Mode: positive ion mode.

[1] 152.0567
strong (>30%): 152.057 [precursor]
medium (5-30%): 110.035 [C4H4N3O+ (CH2N2 lost)]
weak (<5%): 135.030 [C5H3N4O+ (NH3 lost)] 128.046 134.060 123.092 128.019 109.051 [C4H5N4+ (HNCO lost)] 111.968 136.014 146.997 100.024 128.986
Assignment: Composition C5H6N5O+; not identified further. Class: Imidazopyrimidines. Elutes at 23 s.

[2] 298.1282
strong (>30%): 234.113 [C13H16NO3+ (CH2O2 + H2O lost)] 280.118 [C14H18NO5+ (H2O lost)] 262.108 [C14H16NO4+ (2 H2O lost)] 120.081 [C8H10N+ (C6H10O6 lost)]
medium (5-30%): 132.081 [C9H10N+ (C5H10O6 lost)] 276.076 131.058 166.086 [C9H12NO2+ (C5H8O4 lost)] 123.092 216.103 [C13H14NO2+ (CH6O4 lost)] 91.054 [C7H7+] 198.092 [C13H12NO+ (CH8O5 lost)] 156.081 [C11H10N+ (C3H10O6 lost)] 281.121 130.066 [C9H8N+ (C5H12O6 lost)] 144.081 [C10H10N+ (C4H10O6 lost)] 87.032 70.066 [C4H8N+] 108.045 [C6H6NO+ (C8H14O5 lost)] 244.098 [C14H14NO3+ (3 H2O lost)] 252.123 [C13H18NO4+ (CH2O2 lost)]
weak (<5%): 263.111 174.092 [C11H12NO+ (C3H8O5 lost)] 84.081 [C5H10N+] 235.116 136.062 [C4H10NO4+ (C10H10O2 lost)] 178.086 234.133 86.097 60.045 52.025 66.027
Assignment: Likely formula C14H19NO6 ([M+H]+, ion C14H20NO6+). Class: Carboxylic acids and derivatives. Elutes at 31 s.
Candidates for C14H19NO6 [M+H]+, with the chance of each: O=C(O)C(Cc1ccccc1)NCC1(O)OCC(O)C1O (0.24) | O=C(O)C(Cc1ccccc1)NCC(=O)C(O)C(O)CO (0.19) | not listed (0.57)

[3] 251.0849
strong (>30%): 234.058 [C12H12NO2S+ (NH3 lost)] 216.048 [C12H10NOS+ (H2O + NH3 lost)] 232.928
medium (5-30%): 219.035 [C11H9NO2S+•] 192.047 [C10H10NOS+ (C2H5NO lost)] 91.054 [C7H7+ (C5H8N2O2S lost)] 169.052 84.960 174.038 [C10H8NS+ (C2H7NO2 lost)] 181.099 143.073 163.812 66.093
weak (<5%): 54.071
Assignment: Composition C12H15N2O2S+; not identified further. Elutes at 136 s.
Candidates for C12H14N2O2S [M+H]+, with the chance of each: 2-amino-3-(5-methylsulfanyl-1H-indol-3-yl)propanoic acid, CSc1ccc2[nH]cc(CC(N)C(=O)O)c2c1 (0.12) | not listed (0.88)

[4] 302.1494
strong (>30%): 159.092 [C10H11N2+ (C6H9NO3 lost)] 285.123 [C16H17N2O3+ (NH3 lost)] 170.061 [C11H8NO+ (C5H12N2O2 lost)]
medium (5-30%): 132.081 [C9H10N+ (C7H10N2O3 lost)] 70.066 [C4H8N+] 116.071 [C5H10NO2+ (C11H10N2O lost)] 86.097 [C5H12N+] 114.055 [C5H8NO2+ (C11H12N2O lost)] 144.080 [C10H10N+ (C6H10N2O3 lost)] 255.919 115.015 105.855 248.305 79.871 296.709 126.147 210.177 57.976
Assignment: [M+H]+ of C16H19N3O3: trp-pro, NC(Cc1c[nH]c2ccccc12)C(=O)N1CCCC1C(=O)O, or an isomer much like it. Class: Carboxylic acids and derivatives. Elutes at 151 s.
Candidates for C16H19N3O3 [M+H]+, with the chance of each: trp-pro, NC(Cc1c[nH]c2ccccc12)C(=O)N1CCCC1C(=O)O (0.90) | not listed (0.10)

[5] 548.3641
strong (>30%): 89.060 [C4H9O2+] 133.086 [C6H13O3+]
medium (5-30%): 177.112 [C8H17O4+] 87.044 [C4H7O2+] 503.306 [C22H47O12+ (C2H7N lost)]
weak (<5%): 538.148 441.685 206.119 221.138 163.829 91.914 153.882 131.144 125.888 128.922 72.081 119.081 71.961 52.970 96.132
Assignment: Likely formula C24H50O12 ([M+NH4]+, ion C24H54NO12+). Class: Organooxygen compounds. Elutes at 172 s.
Candidates for C24H50O12 [M+NH4]+, with the chance of each: CCOCCOCCOCCOCCOCCOCCOCCOCCOCCOCCOCCO (in silico) (0.13) | not listed (0.87)

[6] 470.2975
strong (>30%): 229.155 [C11H21N2O3+] 70.066 [C4H8N+]
medium (5-30%): 86.097 [C5H12N+] 171.113 [C8H15N2O2+] 243.134 [C11H19N2O4+] 143.118 [C7H15N2O+] 380.296 267.769 180.838 101.071 [C4H9N2O+]
Assignment: Likely formula C22H39N5O6 ([M+H]+, ion C22H40N5O6+). Class: Polypeptides. Elutes at 179 s.

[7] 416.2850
strong (>30%): 89.060 [C4H9O2+] 117.091 [C6H13O2+] 73.065 [C4H9O+] 133.086 [C6H13O3+] 86.097
medium (5-30%): 161.118 [C8H17O3+] 177.113 [C8H17O4+] 72.081 399.262 213.239 159.057 87.045 [C4H7O2+] 143.119
Assignment: Composition C18H42NO9+; not identified further. Class: Organooxygen compounds. Elutes at 184 s.

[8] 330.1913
strong (>30%): 330.191 [precursor] 312.180 [C16H26NO5+ (H2O lost)] 128.071 [C6H10NO2+] 294.170 [C16H24NO4+ (2 H2O lost)] 146.081 [C6H12NO3+ (C10H16O3 lost)] 139.112 [C9H15O+ (C7H13NO5 lost)]
medium (5-30%): 121.101 [C9H13+] 110.060 [C6H8NO+] 86.097 [C5H12N+] 313.182 69.070 [C5H9+] 81.070 [C6H9+] 97.065 [C6H9O+] 157.133 95.085 [C7H11+] 111.044 [C6H7O2+] 183.176 82.065 [C5H8N+] 83.050 [C5H7O+] 93.070 [C7H9+]
weak (<5%): 59.911
Assignment: Best ion formula, uncertain: C16H28NO6+. Another ion of the same compound would help confirm this. Elutes at 193 s.

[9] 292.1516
strong (>30%): 292.152 [precursor]
medium (5-30%): 107.086 [C8H11+ (C6H12NNaO4 lost)] 119.087 [C9H11+ (C5H12NNaO4 lost)] 81.070 [C6H9+] 278.265 149.096 [C10H13O+ (C4H10NNaO3 lost)] 95.049 [C6H7O+ (C8H16NNaO3 lost)] 135.080 [C9H11O+ (C5H12NNaO3 lost)] 52.915
Assignment: Composition C14H23NNaO4+; not identified further. Another ion of the same compound would help confirm this. Elutes at 207 s.

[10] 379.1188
strong (>30%): 379.120 [precursor]
medium (5-30%): 299.126 [C16H20NaO4+ (CH4O2S lost)] 259.134
weak (<5%): 304.006
Assignment: Likely formula C17H24O6S ([M+Na]+, ion C17H24NaO6S+). Another ion of the same compound would help confirm this. Elutes at 208 s.

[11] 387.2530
strong (>30%): 369.243 [C24H33O3+ (H2O lost)] 387.254 [precursor] 185.133 [C14H17+] 351.232 [C24H31O2+ (2 H2O lost)] 157.101 [C12H13+]
medium (5-30%): 159.117 [C12H15+] 209.133 [C16H17+ (C8H18O4 lost)] 208.097 81.070 [C6H9+] 105.070 [C8H9+] 333.222 [C24H29O+ (3 H2O lost)] 183.117 [C14H15+] 251.179 95.086 [C7H11+] 171.117 [C13H15+] 119.086 [C9H11+] 145.101 [C11H13+] 370.246 155.085 [C12H11+] 143.086 [C11H11+] 131.085 [C10H11+] 97.065 195.118 [C15H15+ (C9H20O4 lost)] 211.148 [C16H19+ (C8H16O4 lost)] 223.149 [C17H19+ (C7H16O4 lost)] 107.086 [C8H11+] 197.133 [C15H17+ (C9H18O4 lost)] 121.101 [C9H13+] 133.101 [C10H13+] 297.185 352.239 213.164 [C16H21+ (C8H14O4 lost)] 199.148 [C15H19+ (C9H16O4 lost)] 67.055 [C5H7+] 250.171 147.117 [C11H15+]
Assignment: Level 3: related to the [M+H-H2O]+ ion of Gitoxigenin, CC12CCC(O)CC1CCC1C2CCC2(C)C(C3=CC(=O)OC3)C(O)CC12O, with +CH2 (+14.0157 Da). (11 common, 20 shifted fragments) That gives C24H35O4+. Treat the relationship as a lead only. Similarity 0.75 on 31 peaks. Elutes at 216 s.

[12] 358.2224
strong (>30%): 358.223 [precursor] 340.213 [C18H30NO5+ (H2O lost)] 128.071 [C6H10NO2+] 322.202 [C18H28NO4+ (2 H2O lost)] 146.082 [C6H12NO3+]
medium (5-30%): 149.133 [C11H17+] 110.060 [C6H8NO+] 111.044 [C6H7O2+] 81.070 [C6H9+] 82.065 [C5H8N+] 83.050 [C5H7O+] 166.158 93.070 [C7H9+] 159.117 [C12H15+ (C6H17NO6 lost)]
Assignment: Best ion formula, uncertain: C18H32NO6+. Another ion of the same compound would help confirm this. Elutes at 219 s.

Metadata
Organism: Rattus norvegicus
Mass spectrometer: Q Exactive
Preparation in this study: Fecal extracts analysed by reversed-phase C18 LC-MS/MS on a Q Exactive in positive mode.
Material: feces
Setting: chronic disruption of rhythms
Treatment: prebiotic diet
Title: ONR Primary - Rat - fecal
Tags: ONR, Stool, metabolomics, sleep, GNPS
